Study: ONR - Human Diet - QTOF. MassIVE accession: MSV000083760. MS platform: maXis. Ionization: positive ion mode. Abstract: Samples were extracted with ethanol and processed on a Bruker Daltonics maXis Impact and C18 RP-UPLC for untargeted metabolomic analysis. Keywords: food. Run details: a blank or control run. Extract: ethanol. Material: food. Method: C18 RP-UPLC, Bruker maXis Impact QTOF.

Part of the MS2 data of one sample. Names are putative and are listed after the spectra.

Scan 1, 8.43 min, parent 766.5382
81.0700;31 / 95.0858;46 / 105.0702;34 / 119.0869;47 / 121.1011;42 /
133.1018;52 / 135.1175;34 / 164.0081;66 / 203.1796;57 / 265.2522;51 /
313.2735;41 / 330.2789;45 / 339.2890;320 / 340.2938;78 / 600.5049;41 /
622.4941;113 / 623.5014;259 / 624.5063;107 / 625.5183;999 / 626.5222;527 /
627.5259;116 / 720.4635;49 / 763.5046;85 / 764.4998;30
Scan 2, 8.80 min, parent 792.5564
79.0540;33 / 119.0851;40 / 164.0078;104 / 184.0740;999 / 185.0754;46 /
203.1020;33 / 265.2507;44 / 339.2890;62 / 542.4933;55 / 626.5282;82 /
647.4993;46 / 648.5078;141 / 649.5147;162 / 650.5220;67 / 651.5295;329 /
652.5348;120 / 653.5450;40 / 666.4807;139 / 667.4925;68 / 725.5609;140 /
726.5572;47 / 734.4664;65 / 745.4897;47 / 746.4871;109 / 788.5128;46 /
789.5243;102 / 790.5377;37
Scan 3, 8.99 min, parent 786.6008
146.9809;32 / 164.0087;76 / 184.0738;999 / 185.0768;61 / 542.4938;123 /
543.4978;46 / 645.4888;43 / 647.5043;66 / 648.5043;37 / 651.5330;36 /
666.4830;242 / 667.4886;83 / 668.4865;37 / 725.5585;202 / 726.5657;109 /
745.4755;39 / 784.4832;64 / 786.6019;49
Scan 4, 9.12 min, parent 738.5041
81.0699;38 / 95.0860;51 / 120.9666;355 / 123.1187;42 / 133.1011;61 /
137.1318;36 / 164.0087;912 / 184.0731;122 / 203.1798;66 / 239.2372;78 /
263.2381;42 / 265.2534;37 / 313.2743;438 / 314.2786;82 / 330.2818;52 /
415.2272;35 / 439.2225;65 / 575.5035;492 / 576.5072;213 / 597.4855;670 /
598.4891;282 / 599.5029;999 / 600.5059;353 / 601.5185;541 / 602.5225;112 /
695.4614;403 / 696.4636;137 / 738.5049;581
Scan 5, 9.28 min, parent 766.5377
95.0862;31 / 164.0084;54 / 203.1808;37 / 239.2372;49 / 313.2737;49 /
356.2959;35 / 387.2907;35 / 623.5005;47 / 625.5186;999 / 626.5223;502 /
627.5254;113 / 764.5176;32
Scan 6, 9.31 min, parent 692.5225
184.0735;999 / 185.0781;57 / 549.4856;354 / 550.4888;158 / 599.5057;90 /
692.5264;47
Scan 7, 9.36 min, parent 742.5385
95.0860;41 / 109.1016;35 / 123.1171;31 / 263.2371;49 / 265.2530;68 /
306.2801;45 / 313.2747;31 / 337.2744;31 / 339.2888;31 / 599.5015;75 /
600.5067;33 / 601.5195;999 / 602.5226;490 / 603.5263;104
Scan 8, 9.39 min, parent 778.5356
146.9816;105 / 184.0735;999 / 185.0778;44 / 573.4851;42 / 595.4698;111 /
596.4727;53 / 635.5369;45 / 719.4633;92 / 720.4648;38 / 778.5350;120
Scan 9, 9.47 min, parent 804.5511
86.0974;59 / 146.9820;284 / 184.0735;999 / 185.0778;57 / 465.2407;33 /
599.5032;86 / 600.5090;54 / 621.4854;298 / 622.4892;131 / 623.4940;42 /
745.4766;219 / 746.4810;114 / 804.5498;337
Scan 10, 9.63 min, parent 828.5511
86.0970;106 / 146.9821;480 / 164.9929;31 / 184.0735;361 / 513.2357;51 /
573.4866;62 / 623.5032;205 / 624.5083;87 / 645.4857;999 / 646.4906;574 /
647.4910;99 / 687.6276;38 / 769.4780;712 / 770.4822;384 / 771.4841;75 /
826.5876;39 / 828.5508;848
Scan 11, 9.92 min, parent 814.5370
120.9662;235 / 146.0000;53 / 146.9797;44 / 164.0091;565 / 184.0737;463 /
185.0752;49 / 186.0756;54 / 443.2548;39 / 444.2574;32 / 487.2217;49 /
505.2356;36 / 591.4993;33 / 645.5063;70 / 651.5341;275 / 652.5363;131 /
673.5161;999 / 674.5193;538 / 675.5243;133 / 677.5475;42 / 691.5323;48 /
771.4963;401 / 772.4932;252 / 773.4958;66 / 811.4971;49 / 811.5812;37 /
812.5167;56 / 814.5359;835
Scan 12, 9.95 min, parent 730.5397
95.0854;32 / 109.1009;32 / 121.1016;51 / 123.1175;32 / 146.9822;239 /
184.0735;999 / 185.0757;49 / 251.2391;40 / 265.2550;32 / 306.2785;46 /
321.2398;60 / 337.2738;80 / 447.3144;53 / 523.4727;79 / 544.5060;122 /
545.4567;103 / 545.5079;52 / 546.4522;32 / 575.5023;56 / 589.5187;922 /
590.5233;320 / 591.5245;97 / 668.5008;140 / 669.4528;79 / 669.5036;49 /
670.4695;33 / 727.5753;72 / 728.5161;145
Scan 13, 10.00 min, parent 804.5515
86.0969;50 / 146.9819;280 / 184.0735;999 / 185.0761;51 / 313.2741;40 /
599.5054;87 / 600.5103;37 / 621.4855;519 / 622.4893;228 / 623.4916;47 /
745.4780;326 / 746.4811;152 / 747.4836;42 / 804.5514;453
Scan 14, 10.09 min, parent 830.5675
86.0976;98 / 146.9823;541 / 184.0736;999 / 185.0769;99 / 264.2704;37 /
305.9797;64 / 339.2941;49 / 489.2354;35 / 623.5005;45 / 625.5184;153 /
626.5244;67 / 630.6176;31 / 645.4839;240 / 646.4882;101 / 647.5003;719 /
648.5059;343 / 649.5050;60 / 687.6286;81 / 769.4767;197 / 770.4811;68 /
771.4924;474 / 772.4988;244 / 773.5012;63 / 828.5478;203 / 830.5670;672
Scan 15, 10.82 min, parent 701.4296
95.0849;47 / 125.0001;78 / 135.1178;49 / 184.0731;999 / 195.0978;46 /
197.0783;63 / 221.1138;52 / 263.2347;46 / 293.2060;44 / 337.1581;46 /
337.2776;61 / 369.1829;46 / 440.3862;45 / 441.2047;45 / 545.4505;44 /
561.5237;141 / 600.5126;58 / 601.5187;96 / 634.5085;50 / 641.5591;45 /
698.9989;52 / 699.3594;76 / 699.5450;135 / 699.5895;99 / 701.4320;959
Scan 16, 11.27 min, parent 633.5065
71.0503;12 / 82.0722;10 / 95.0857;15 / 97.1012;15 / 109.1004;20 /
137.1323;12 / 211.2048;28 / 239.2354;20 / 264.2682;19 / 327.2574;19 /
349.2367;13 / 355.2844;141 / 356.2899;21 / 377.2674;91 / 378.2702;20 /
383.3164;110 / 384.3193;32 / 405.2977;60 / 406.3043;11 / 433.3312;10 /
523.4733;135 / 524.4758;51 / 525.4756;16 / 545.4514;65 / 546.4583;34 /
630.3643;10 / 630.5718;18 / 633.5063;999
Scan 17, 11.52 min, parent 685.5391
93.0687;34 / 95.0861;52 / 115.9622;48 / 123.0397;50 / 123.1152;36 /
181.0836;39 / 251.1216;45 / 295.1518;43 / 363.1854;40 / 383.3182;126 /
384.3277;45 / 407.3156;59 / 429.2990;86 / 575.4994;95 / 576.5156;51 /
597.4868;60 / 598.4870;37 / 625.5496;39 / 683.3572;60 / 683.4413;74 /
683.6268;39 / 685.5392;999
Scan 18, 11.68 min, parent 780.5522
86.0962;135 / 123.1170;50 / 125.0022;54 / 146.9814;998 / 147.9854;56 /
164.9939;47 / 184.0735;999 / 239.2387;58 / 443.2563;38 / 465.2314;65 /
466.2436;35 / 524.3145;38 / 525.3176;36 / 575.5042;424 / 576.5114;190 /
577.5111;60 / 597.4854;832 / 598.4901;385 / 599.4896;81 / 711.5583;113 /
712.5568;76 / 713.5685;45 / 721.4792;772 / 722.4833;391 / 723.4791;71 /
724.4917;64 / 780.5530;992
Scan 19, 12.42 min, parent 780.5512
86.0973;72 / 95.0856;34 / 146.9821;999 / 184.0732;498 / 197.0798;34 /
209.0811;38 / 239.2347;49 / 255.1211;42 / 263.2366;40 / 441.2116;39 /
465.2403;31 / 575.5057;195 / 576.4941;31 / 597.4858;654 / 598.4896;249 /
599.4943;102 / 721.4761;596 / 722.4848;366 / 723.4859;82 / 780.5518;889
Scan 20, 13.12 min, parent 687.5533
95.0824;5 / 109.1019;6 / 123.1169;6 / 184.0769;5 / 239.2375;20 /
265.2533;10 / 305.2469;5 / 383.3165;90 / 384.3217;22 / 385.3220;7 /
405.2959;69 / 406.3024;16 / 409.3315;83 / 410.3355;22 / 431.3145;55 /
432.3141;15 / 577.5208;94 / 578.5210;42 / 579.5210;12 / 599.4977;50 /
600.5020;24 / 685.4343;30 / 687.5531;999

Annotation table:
1 (766.5382): phosphatidylethanolamine; PE 38:5; C43H76NO8P; [M+H]+. Sum composition; the individual chains are not resolved.
Assigned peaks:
- 95.0858 C7H11+
- 121.1011 C9H13+
- 133.1018 C10H13+
- 203.1796 C15H23+
- 265.2522 C18H33O+
- 313.2735 C19H37O3+
- 330.2789 C22H36NO+
- 339.2890 C21H39O3+
- 622.4941 C37H69NO4P+
- 625.5183 C41H69O4+
2 (792.5564): Composition C45H79NO8P+; not identified further.
Assigned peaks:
- 184.0740 C5H15NO4P+
- 339.2890 C21H39O3+
- 542.4933 C36H64NO2+
- 666.4807 C42H67O4P+•
- 746.4871 C43H71O8P+•
3 (786.6008): Composition C44H85NO8P+; not identified further.
Assigned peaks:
- 184.0738 C5H15NO4P+
- 542.4938 C36H64NO2+
- 645.4888 C36H70O7P+
- 647.5043 C36H72O7P+
- 786.6019 precursor
4 (738.5041): Composition C39H74NNaO8P+; not identified further.
Assigned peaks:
- 95.0860 C7H11+
- 133.1011 C10H13+
- 164.0087 C2H8NNaO4P+
- 203.1798 C15H23+
- 239.2372 C16H31O+
- 263.2381 C18H31O+
- 313.2743 C19H37O3+
- 439.2225 C21H37NaO6P+
- 597.4855 C37H66NaO4+
- 599.5029 C37H68NaO4+
- 601.5185 C37H70NaO4+
- 695.4614 C37H69NaO8P+ loss of C2H5N
- 738.5049 precursor
5 (766.5377): Fragments are those of a phosphatidylethanolamine. Mass fits PE 38:5, C43H76NO8P, as [M+H]+.
Assigned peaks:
- 239.2372 C16H31O+
- 313.2737 C19H37O3+
- 625.5186 C41H69O4+
6 (692.5225): Level 3: PC 29:0 | C37H74NO8P | [M+H]+.
Assigned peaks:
- 184.0735 C5H15NO4P+
- 549.4856 C35H65O4+
- 692.5264 precursor
7 (742.5385): phosphatidylethanolamine; PE 36:3; C41H76NO8P; [M+H]+.
Assigned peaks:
- 95.0860 C7H11+
- 263.2371 C18H31O+
- 265.2530 C18H33O+
- 306.2801 C20H36NO+
- 599.5015 C39H67O4+
- 601.5195 C39H69O4+
8 (778.5356): [M+H]+ of PC 36:6, C44H76NO8P.
Assigned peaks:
- 184.0735 C5H15NO4P+
- 573.4851 C37H65O4+
- 635.5369 C43H71O3+
- 719.4633 C41H68O8P+ loss of C3H9N
- 778.5350 precursor
9 (804.5511): Composition C44H80NNaO8P+; not identified further.
Assigned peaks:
- 86.0974 C5H12N+
- 146.9820 C2H5NaO4P+
- 745.4766 C41H71NaO8P+ loss of C3H9N
- 746.4810 C41H72NaO8P+•
- 804.5498 precursor
10 (828.5511): Composition C46H80NNaO8P+; not identified further. Class: Glycerophospholipids.
Assigned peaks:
- 86.0970 C5H12N+
- 146.9821 C2H5NaO4P+
- 513.2357 C27H39NaO6P+
- 769.4780 C43H71NaO8P+ loss of C3H9N
- 770.4822 C43H72NaO8P+•
- 828.5508 precursor
11 (814.5370): Composition C45H78NNaO8P+; not identified further. Class: Glycerophospholipids.
Assigned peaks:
- 146.0000 C4H5NO3P+
- 164.0091 C2H8NNaO4P+
- 487.2217 C25H37NaO6P+
- 673.5161 C43H70NaO4+
- 677.5475 C43H74NaO4+
- 771.4963 C43H73NaO8P+ loss of C2H5N
- 772.4932 C42H72NNaO8P+ loss of C3H6
- 814.5359 precursor
12 (730.5397): Composition C40H77NO8P+; not identified further.
Assigned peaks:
- 121.1016 C9H13+
- 184.0735 C5H15NO4P+
- 306.2785 C20H36NO+
- 337.2738 C21H37O3+
- 523.4727 C33H63O4+
- 545.4567 C35H61O4+
- 575.5023 C37H67O4+
- 589.5187 C38H69O4+
- 668.5008 C38H71NO6P+ loss of C2H6O2
13 (804.5515): Composition C44H80NNaO8P+; not identified further.
Assigned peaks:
- 86.0969 C5H12N+
- 146.9819 C2H5NaO4P+
- 313.2741 C19H37O3+
- 745.4780 C41H71NaO8P+ loss of C3H9N
- 804.5514 precursor
14 (830.5675): Composition C46H82NNaO8P+; not identified further.
Assigned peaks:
- 146.9823 C2H5NaO4P+
- 771.4924 C43H73NaO8P+ loss of C3H9N
- 772.4988 C43H74NaO8P+•
- 830.5670 precursor
15 (701.4296): No annotation.
16 (633.5065): Likely formula C37H70O6 ([M+Na]+, ion C37H70NaO6+).
Assigned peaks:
- 95.0857 C7H11+
- 97.1012 C7H13+
- 109.1004 C8H13+
- 137.1323 C10H17+
- 211.2048 C14H27O+
- 349.2367 C19H34NaO4+
- 377.2674 C21H38NaO4+
- 383.3164 C23H43O4+
- 405.2977 C23H42NaO4+
- 433.3312 C25H46NaO4+
- 545.4514 C33H62NaO4+ loss of C4H8O2
- 633.5063 precursor
17 (685.5391): Unassigned.
18 (780.5522): Composition C42H80NNaO8P+; not identified further.
Assigned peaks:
- 86.0962 C5H12N+
- 123.1170 C9H15+
- 146.9814 C2H5NaO4P+
- 239.2387 C16H31O+
- 721.4792 C39H71NaO8P+ loss of C3H9N
- 722.4833 C39H72NaO8P+•
- 724.4917 C38H72NNaO8P+ loss of C4H8
- 780.5530 precursor
19 (780.5512): Likely formula C42H80NO8P ([M+Na]+, ion C42H80NNaO8P+). Class: Glycerophospholipids.
Assigned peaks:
- 86.0973 C5H12N+
- 146.9821 C2H5NaO4P+
- 255.1211 C11H20NaO5+
- 575.5057 C37H67O4+
- 721.4761 C39H71NaO8P+ loss of C3H9N
- 722.4848 C39H72NaO8P+•
- 780.5518 precursor
20 (687.5533): Likely formula C41H76O6 ([M+Na]+, ion C41H76NaO6+). Class: Glycerolipids.
Assigned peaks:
- 109.1019 C8H13+
- 123.1169 C9H15+
- 239.2375 C16H31O+
- 265.2533 C18H33O+
- 383.3165 C23H43O4+
- 405.2959 C23H42NaO4+
- 431.3145 C25H44NaO4+
- 599.4977 C37H68NaO4+ loss of C4H8O2
- 687.5531 precursor
